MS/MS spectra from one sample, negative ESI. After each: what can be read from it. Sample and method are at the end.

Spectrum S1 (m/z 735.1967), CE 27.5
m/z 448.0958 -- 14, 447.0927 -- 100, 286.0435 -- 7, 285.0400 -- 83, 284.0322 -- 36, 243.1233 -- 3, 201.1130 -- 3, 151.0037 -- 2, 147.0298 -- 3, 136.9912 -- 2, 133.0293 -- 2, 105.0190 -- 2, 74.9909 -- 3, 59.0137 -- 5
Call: Unassigned.

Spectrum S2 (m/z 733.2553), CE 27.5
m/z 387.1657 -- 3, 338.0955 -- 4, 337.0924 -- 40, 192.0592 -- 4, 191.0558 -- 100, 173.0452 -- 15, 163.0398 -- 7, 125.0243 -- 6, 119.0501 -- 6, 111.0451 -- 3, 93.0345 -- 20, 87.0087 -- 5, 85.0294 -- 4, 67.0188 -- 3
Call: The ion is best explained as C32H45O19-.
Assigned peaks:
85.0294: C4H5O2-
87.0087: C3H3O3-
93.0345: C6H5O-
119.0501: C8H7O-
125.0243: C6H5O3-
163.0398: C9H7O3-
173.0452: C7H9O5-
191.0558: C7H11O6-
337.0924: C16H17O8-

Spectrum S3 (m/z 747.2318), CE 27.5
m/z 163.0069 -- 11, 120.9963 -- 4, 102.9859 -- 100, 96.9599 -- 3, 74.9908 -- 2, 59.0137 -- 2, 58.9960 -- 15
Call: Not annotated.

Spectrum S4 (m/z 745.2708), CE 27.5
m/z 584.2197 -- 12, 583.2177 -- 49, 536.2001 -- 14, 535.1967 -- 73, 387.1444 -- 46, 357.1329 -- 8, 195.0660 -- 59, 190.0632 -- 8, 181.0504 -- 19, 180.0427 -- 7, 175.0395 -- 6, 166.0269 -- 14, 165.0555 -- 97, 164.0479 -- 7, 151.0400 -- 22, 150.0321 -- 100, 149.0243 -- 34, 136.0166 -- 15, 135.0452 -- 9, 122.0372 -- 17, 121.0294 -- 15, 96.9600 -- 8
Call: Likely formula C37H46O16 ([M-H]-, ion C37H45O16-). Likely class: Lignan glycosides.
Assigned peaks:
121.0294: C7H5O2-
122.0372: C7H6O2-•
135.0452: C8H7O2-
136.0166: C7H4O3-•
149.0243: C8H5O3-
150.0321: C8H6O3-•
151.0400: C8H7O3-
165.0555: C9H9O3-
166.0269: C8H6O4-•
175.0395: C10H7O3-
181.0504: C9H9O4-
195.0660: C10H11O4-
387.1444: C21H23O7-
535.1967: C30H31O9-
583.2177: C31H35O11- (loss of C6H10O5)

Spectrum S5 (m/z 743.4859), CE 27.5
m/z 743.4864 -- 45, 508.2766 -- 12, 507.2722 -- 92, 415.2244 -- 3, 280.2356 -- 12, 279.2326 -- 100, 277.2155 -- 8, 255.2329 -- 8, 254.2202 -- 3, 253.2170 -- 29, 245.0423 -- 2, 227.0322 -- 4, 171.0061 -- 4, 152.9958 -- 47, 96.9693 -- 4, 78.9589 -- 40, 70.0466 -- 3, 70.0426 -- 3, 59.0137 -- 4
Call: Level 3: PG 16:1_18:2 | C40H73O10P | [M-H]-. Double-bond positions are not determined.
Assigned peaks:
59.0137: C2H3O2-
78.9589: O3P-
96.9693: H2O4P-
152.9958: C3H6O5P-
227.0322: C6H12O7P-
253.2170: C16H29O2-
255.2329: C16H31O2-
279.2326: C18H31O2-
507.2722: C24H44O9P-
743.4864: C40H72O10P- precursor

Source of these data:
Source given for the study: Salix chienii
Instrument: Q Exactive
Project: Reference metabolome of Salix chienii, several tissues, redundant spectra removed
